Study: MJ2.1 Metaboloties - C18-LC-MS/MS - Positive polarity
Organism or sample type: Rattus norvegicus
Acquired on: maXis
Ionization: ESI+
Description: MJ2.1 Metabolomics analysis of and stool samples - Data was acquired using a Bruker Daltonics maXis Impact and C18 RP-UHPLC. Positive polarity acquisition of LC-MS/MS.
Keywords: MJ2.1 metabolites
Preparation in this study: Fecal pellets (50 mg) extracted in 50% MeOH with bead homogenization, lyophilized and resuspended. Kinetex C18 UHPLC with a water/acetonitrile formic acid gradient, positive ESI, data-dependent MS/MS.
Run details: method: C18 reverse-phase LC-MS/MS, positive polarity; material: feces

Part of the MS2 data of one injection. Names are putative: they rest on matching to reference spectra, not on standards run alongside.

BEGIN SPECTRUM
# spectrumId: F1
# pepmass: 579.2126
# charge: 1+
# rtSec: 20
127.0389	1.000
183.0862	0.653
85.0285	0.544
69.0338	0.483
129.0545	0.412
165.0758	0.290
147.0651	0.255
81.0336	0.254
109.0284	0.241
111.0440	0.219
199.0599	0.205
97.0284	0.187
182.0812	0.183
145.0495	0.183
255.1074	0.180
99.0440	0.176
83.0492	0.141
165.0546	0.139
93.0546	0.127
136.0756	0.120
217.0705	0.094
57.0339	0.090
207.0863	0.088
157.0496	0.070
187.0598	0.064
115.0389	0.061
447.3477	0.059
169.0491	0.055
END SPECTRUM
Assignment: C21H39O18+; most likely C21H38O18 as [M+H]+. No structure assigned.
Peaks: 57.0339: C3H5O+; 69.0338: C4H5O+; 81.0336: C5H5O+; 83.0492: C5H7O+; 85.0285: C4H5O2+; 93.0546: C3H9O3+; 97.0284: C5H5O2+; 99.0440: C5H7O2+; 109.0284: C6H5O2+; 111.0440: C6H7O2+; 115.0389: C5H7O3+; 127.0389: C6H7O3+; 129.0545: C6H9O3+; 145.0495: C6H9O4+; 147.0651: C6H11O4+; 157.0496: C7H9O4+; 165.0546: C9H9O3+; 165.0758: C6H13O5+; 169.0491: C8H9O4+; 183.0862: C6H15O6+; 187.0598: C8H11O5+; 199.0599: C9H11O5+; 207.0863: C8H15O6+; 217.0705: C9H13O6+; 255.1074: C9H19O8+

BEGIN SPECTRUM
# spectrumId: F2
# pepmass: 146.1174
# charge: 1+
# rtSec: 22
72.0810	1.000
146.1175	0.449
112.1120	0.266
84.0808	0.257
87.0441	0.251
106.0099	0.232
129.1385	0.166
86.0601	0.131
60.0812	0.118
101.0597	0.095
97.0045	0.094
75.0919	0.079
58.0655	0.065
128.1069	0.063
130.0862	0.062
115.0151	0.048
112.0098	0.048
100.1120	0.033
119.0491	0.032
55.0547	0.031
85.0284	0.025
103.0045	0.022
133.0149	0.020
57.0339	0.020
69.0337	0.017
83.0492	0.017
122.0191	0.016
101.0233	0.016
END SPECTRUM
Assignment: Composition C7H16NO2+; not identified further.
Peaks: 58.0655: C3H8N+; 60.0812: C3H10N+; 72.0810: C4H10N+; 84.0808: C5H10N+; 86.0601: C4H8NO+; 87.0441: C4H7O2+; 101.0597: C5H9O2+; 128.1069: C7H14NO+; 130.0862: C6H12NO2+; 146.1175: C7H16NO2+ (precursor)

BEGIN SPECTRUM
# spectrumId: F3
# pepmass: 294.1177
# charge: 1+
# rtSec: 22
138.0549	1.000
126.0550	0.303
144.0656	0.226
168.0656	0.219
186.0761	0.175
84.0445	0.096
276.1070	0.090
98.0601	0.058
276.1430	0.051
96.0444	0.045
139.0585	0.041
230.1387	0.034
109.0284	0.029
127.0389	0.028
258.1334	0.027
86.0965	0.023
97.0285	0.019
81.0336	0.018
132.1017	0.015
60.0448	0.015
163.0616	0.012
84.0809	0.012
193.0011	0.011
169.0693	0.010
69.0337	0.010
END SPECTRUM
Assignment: Neutral formula C11H19NO8 ([M+H]+); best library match N-Acetylmuramic Acid, SMILES CC(=O)NC1C(O)OC(CO)C(O)C1OC(C)C(=O)O. Regioisomers cannot be ruled out by MS2. Class: Organic oxygen compounds > Organooxygen compounds.
Peaks: 60.0448: C2H6NO+; 81.0336: C5H5O+; 84.0445: C4H6NO+; 96.0444: C5H6NO+; 97.0285: C5H5O2+; 98.0601: C5H8NO+; 109.0284: C6H5O2+; 126.0550: C6H8NO2+; 127.0389: C6H7O3+; 138.0549: C7H8NO2+; 144.0656: C6H10NO3+; 168.0656: C8H10NO3+; 186.0761: C8H12NO4+; 276.1070: C11H18NO7+

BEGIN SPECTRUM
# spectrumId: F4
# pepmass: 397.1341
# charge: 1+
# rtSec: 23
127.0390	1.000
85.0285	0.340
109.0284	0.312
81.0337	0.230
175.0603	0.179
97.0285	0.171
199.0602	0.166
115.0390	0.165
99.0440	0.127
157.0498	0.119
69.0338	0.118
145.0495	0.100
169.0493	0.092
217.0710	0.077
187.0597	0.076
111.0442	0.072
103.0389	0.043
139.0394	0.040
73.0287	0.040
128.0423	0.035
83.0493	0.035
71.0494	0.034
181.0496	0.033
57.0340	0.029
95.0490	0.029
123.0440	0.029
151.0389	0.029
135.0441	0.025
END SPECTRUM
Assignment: Ion formula probably C15H25O12+.
Peaks: 69.0338: C4H5O+; 81.0337: C5H5O+; 85.0285: C4H5O2+; 97.0285: C5H5O2+; 99.0440: C5H7O2+; 103.0389: C4H7O3+; 109.0284: C6H5O2+; 111.0442: C6H7O2+; 115.0390: C5H7O3+; 127.0390: C6H7O3+; 139.0394: C7H7O3+; 145.0495: C6H9O4+; 157.0498: C7H9O4+; 169.0493: C8H9O4+; 175.0603: C7H11O5+; 187.0597: C8H11O5+; 199.0602: C9H11O5+; 217.0710: C9H13O6+

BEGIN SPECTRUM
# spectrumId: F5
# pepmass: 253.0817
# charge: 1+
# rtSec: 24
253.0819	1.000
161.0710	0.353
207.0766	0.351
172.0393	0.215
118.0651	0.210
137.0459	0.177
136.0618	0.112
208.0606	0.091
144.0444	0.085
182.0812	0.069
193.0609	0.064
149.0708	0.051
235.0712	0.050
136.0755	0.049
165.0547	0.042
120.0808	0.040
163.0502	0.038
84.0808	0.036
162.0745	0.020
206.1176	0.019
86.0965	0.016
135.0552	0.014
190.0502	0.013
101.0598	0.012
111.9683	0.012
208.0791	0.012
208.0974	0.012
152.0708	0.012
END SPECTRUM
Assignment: C11H13N2O5+; most likely C11H12N2O5 as [M+H]+. No structure assigned.
Ranked candidates for C11H12N2O5 [M+H]+: 2-[(2-aminobenzoyl)amino]butanedioic acid, Nc1ccccc1C(=O)NC(CC(=O)O)C(=O)O, p=0.10; something else, p=0.90
Peaks: 84.0808: C5H10N+; 118.0651: C8H8N+; 120.0808: C8H10N+; 135.0552: C7H7N2O+; 136.0755: C8H10NO+; 144.0444: C9H6NO+; 149.0708: C8H9N2O+; 161.0710: C9H9N2O+; 163.0502: C8H7N2O2+; 165.0547: C9H9O3+; 172.0393: C10H6NO2+; 182.0812: C9H12NO3+; 193.0609: C9H9N2O3+; 207.0766: C10H11N2O3+; 208.0606: C10H10NO4+; 235.0712: C11H11N2O4+; 253.0819: C11H13N2O5+ (precursor)

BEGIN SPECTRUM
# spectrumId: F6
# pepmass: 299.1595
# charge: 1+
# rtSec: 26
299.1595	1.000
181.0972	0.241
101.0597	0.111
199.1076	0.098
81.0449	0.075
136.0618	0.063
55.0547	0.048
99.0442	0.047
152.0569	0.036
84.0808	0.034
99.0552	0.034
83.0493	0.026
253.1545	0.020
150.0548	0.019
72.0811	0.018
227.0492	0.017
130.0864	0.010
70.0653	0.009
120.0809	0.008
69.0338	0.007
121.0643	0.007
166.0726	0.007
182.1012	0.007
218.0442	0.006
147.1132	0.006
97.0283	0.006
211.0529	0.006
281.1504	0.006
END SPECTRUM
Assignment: Ion formula probably C14H23N2O5+. Another ion of the same compound would help confirm this.
Peaks: 55.0547: C4H7+; 72.0811: C4H10N+; 81.0449: C4H5N2+; 83.0493: C5H7O+; 84.0808: C5H10N+; 99.0442: C5H7O2+; 99.0552: C4H7N2O+; 101.0597: C5H9O2+; 150.0548: C8H8NO2+; 181.0972: C9H13N2O2+; 199.1076: C9H15N2O3+; 253.1545: C13H21N2O3+; 299.1595: C14H23N2O5+ (precursor)

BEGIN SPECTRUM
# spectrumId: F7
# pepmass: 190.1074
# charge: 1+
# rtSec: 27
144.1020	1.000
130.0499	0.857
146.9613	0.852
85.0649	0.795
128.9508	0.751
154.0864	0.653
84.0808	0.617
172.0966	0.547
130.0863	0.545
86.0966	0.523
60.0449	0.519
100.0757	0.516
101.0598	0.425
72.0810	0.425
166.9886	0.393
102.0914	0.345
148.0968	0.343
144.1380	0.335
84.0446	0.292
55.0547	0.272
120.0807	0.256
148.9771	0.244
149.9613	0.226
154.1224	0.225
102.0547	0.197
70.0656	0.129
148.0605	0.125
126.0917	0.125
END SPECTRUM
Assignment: Composition C8H16NO4+; not identified further.
Peaks: 55.0547: C4H7+; 60.0449: C2H6NO+; 70.0656: C4H8N+; 72.0810: C4H10N+; 84.0446: C4H6NO+; 84.0808: C5H10N+; 85.0649: C5H9O+; 86.0966: C5H12N+; 100.0757: C5H10NO+; 101.0598: C5H9O2+; 102.0547: C4H8NO2+; 102.0914: C5H12NO+; 126.0917: C7H12NO+; 130.0499: C5H8NO3+; 130.0863: C6H12NO2+; 144.1020: C7H14NO2+; 148.0605: C5H10NO4+; 148.0968: C6H14NO3+; 154.0864: C8H12NO2+; 172.0966: C8H14NO3+

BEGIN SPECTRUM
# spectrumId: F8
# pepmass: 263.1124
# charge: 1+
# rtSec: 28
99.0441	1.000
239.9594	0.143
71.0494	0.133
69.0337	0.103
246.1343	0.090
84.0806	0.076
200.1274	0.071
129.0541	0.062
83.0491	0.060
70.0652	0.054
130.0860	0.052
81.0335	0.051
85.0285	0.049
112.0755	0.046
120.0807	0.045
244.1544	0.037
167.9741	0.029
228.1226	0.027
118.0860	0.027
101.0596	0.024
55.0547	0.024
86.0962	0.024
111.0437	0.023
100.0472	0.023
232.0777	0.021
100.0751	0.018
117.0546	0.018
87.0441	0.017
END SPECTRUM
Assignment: Composition C11H19O7+; not identified further.
Peaks: 69.0337: C4H5O+; 71.0494: C4H7O+; 81.0335: C5H5O+; 83.0491: C5H7O+; 85.0285: C4H5O2+; 99.0441: C5H7O2+; 129.0541: C6H9O3+

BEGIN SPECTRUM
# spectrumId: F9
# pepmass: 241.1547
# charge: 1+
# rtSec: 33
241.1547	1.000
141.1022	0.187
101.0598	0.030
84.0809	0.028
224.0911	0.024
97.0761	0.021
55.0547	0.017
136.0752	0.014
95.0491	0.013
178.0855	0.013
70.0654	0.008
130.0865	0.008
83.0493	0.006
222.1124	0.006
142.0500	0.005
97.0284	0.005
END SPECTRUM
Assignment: Composition C12H21N2O3+; not identified further.
Peaks: 55.0547: C4H7+; 70.0654: C4H8N+; 84.0809: C5H10N+; 95.0491: C6H7O+; 97.0761: C5H9N2+; 101.0598: C5H9O2+; 130.0865: C6H12NO2+; 136.0752: C8H10NO+; 141.1022: C7H13N2O+; 178.0855: C10H12NO2+; 241.1547: C12H21N2O3+ (precursor)

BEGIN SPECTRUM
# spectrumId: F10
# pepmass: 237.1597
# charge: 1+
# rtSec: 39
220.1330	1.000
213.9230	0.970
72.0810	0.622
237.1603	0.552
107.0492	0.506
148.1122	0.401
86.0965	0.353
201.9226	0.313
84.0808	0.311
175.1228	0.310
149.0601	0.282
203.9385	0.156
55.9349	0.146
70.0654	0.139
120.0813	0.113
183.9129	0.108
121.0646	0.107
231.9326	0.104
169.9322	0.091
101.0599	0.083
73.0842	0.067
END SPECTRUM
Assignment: Composition C13H21N2O2+; not identified further.
Ranked candidates for C13H20N2O2 [M+H]+: N-(4-aminobutyl)-3-(4-hydroxyphenyl)propanimidic acid, NCCCCNC(=O)CCc1ccc(O)cc1, p=0.29; NCCCCCNC(=O)Cc1ccc(O)cc1 (in silico), p=0.07; NCCCCNC(=O)CCc1cccc(O)c1 (in silico), p=0.06; something else, p=0.58
Peaks: 70.0654: C4H8N+; 72.0810: C4H10N+; 84.0808: C5H10N+; 86.0965: C5H12N+; 101.0599: C5H9O2+; 107.0492: C7H7O+; 120.0813: C8H10N+; 121.0646: C8H9O+; 148.1122: C10H14N+; 149.0601: C9H9O2+; 175.1228: C11H15N2+; 220.1330: C13H18NO2+; 237.1603: C13H21N2O2+ (precursor)

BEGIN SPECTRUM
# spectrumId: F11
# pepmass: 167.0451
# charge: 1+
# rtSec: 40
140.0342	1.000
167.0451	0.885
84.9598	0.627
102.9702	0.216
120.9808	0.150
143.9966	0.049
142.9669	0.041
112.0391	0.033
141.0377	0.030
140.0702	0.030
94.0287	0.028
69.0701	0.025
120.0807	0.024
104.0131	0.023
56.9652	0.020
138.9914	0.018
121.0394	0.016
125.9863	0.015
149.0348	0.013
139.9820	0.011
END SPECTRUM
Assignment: C7H7N2O3+; most likely C7H6N2O3 as [M+H]+. No structure assigned. Likely class: Pyridines and derivatives.
Ranked candidates for C7H6N2O3 [M+H]+: 6-carbamoylpyridine-2-carboxylic acid, NC(=O)c1cccc(C(=O)O)n1, p=0.12; 2-carbamoylpyridine-4-carboxylic acid, NC(=O)c1cc(C(=O)O)ccn1, p=0.08; something else, p=0.80
Peaks: 140.0342: C6H6NO3+; 167.0451: C7H7N2O3+ (precursor)

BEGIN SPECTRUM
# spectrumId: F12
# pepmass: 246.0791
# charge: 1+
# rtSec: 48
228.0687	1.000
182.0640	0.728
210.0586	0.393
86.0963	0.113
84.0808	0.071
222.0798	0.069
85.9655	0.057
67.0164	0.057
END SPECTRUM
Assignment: C10H16NO4S+; most likely C10H15NO4S as [M+H]+. No structure assigned.
Ranked candidates for C10H15NO4S [M+H]+: O=C(O)CCCCC1SCC2NC(=O)OC21, p=0.17; O=C(O)CCCCC(=O)NC1CCSC1=O (in silico), p=0.05; something else, p=0.78
Peaks: 84.0808: C5H10N+; 86.0963: C5H12N+; 182.0640: C9H12NOS+; 210.0586: C10H12NO2S+; 228.0687: C10H14NO3S+

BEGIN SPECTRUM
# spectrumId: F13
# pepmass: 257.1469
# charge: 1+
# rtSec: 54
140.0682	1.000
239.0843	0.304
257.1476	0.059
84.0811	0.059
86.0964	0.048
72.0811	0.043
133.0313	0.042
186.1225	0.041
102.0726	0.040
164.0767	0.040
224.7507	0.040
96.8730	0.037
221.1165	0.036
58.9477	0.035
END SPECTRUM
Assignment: Composition C10H22N2NaO4+; not identified further.
Peaks: 72.0811: C4H10N+; 84.0811: C5H10N+; 86.0964: C5H12N+; 140.0682: C5H11NNaO2+; 257.1476: C10H22N2NaO4+ (precursor)

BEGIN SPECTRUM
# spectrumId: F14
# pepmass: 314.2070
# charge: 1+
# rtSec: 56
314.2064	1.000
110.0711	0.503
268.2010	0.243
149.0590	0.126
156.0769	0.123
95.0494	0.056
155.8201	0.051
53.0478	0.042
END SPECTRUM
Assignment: Composition C15H28N3O4+; not identified further.
Peaks: 95.0494: C6H7O+; 110.0711: C5H8N3+; 149.0590: C9H9O2+; 156.0769: C6H10N3O2+; 268.2010: C14H26N3O2+; 314.2064: C15H28N3O4+ (precursor)

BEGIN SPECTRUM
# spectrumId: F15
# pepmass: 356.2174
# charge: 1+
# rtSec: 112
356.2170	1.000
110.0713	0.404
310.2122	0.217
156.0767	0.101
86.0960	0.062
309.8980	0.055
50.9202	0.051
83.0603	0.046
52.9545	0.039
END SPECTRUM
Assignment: C17H30N3O5+; most likely C17H29N3O5 as [M+H]+. No structure assigned. Likely class: Carboxylic acids and derivatives.
Peaks: 83.0603: C4H7N2+; 86.0960: C5H12N+; 110.0713: C5H8N3+; 156.0767: C6H10N3O2+; 310.2122: C16H28N3O3+; 356.2170: C17H30N3O5+ (precursor)

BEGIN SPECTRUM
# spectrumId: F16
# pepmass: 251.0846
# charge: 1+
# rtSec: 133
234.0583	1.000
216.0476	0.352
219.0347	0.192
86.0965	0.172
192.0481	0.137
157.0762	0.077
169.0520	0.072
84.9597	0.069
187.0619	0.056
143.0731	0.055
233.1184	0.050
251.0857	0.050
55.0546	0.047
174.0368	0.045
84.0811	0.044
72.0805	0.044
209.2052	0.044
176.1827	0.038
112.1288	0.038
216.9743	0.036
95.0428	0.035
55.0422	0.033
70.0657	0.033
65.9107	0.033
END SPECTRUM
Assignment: C12H15N2O2S+; most likely C12H14N2O2S as [M+H]+. No structure assigned.
Ranked candidates for C12H14N2O2S [M+H]+: CSc1[nH]c2ccccc2c1CC(N)C(=O)O (in silico), p=0.18; something else, p=0.82
Peaks: 55.0546: C4H7+; 72.0805: C4H10N+; 84.0811: C5H10N+; 157.0762: C10H9N2+; 174.0368: C10H8NS+; 192.0481: C10H10NOS+; 216.0476: C12H10NOS+; 219.0347: C11H9NO2S+•; 234.0583: C12H12NO2S+; 251.0857: C12H15N2O2S+ (precursor)

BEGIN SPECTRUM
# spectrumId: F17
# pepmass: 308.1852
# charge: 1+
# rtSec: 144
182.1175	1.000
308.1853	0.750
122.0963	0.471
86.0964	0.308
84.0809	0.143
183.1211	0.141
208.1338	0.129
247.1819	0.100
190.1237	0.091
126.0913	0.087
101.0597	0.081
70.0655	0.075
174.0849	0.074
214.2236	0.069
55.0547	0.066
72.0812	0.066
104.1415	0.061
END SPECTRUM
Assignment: Composition C17H26NO4+; not identified further.
Peaks: 55.0547: C4H7+; 70.0655: C4H8N+; 72.0812: C4H10N+; 84.0809: C5H10N+; 86.0964: C5H12N+; 101.0597: C5H9O2+; 122.0963: C8H12N+; 126.0913: C7H12NO+; 182.1175: C10H16NO2+; 208.1338: C12H18NO2+; 308.1853: C17H26NO4+ (precursor)

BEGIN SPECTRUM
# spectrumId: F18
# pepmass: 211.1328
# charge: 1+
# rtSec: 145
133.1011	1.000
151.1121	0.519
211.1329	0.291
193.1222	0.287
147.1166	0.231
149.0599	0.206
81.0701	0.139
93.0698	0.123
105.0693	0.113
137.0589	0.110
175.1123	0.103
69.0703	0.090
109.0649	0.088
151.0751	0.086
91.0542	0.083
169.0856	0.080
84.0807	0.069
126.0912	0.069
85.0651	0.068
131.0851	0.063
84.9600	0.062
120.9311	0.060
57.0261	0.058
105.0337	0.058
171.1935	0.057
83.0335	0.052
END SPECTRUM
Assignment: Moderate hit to Jasmonic acid, CCC=CCC1C(=O)CCC1CC(=O)O; C12H18O3 as [M+H]+. The formula is firmer than the structure. (Lipids and lipid-like molecules / Fatty Acyls).
Peaks: 69.0703: C5H9+; 81.0701: C6H9+; 85.0651: C5H9O+; 91.0542: C7H7+; 93.0698: C7H9+; 105.0693: C8H9+; 109.0649: C7H9O+; 131.0851: C10H11+; 133.1011: C10H13+; 137.0589: C8H9O2+; 147.1166: C11H15+; 151.0751: C9H11O2+; 151.1121: C10H15O+; 169.0856: C9H13O3+; 175.1123: C12H15O+; 193.1222: C12H17O2+; 211.1329: C12H19O3+ (precursor)

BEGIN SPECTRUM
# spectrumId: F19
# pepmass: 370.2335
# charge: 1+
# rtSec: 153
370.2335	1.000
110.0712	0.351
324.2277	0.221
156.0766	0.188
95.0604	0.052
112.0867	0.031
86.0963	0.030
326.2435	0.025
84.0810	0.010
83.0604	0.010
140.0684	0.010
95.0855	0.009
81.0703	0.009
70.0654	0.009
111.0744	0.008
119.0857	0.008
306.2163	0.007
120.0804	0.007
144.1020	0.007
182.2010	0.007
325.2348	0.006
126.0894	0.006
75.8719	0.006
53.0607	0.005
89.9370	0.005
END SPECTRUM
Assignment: Ion formula probably C18H32N3O5+. Likely class: Carboxylic acids and derivatives.
Peaks: 86.0963: C5H12N+; 95.0604: C5H7N2+; 110.0712: C5H8N3+; 112.0867: C5H10N3+; 156.0766: C6H10N3O2+; 324.2277: C17H30N3O3+; 326.2435: C17H32N3O3+; 370.2335: C18H32N3O5+ (precursor)

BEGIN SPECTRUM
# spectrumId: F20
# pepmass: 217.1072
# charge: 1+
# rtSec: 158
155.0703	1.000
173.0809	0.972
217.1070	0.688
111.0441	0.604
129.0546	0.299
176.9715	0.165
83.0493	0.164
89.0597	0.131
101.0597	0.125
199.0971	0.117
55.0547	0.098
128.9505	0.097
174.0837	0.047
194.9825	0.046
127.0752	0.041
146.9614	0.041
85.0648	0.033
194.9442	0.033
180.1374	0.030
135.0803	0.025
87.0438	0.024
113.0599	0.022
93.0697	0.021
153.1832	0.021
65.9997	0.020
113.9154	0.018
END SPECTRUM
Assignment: Composition C10H17O5+; not identified further.
Peaks: 55.0547: C4H7+; 83.0493: C5H7O+; 89.0597: C4H9O2+; 101.0597: C5H9O2+; 111.0441: C6H7O2+; 127.0752: C7H11O2+; 129.0546: C6H9O3+; 155.0703: C8H11O3+; 173.0809: C8H13O4+; 199.0971: C10H15O4+; 217.1070: C10H17O5+ (precursor)
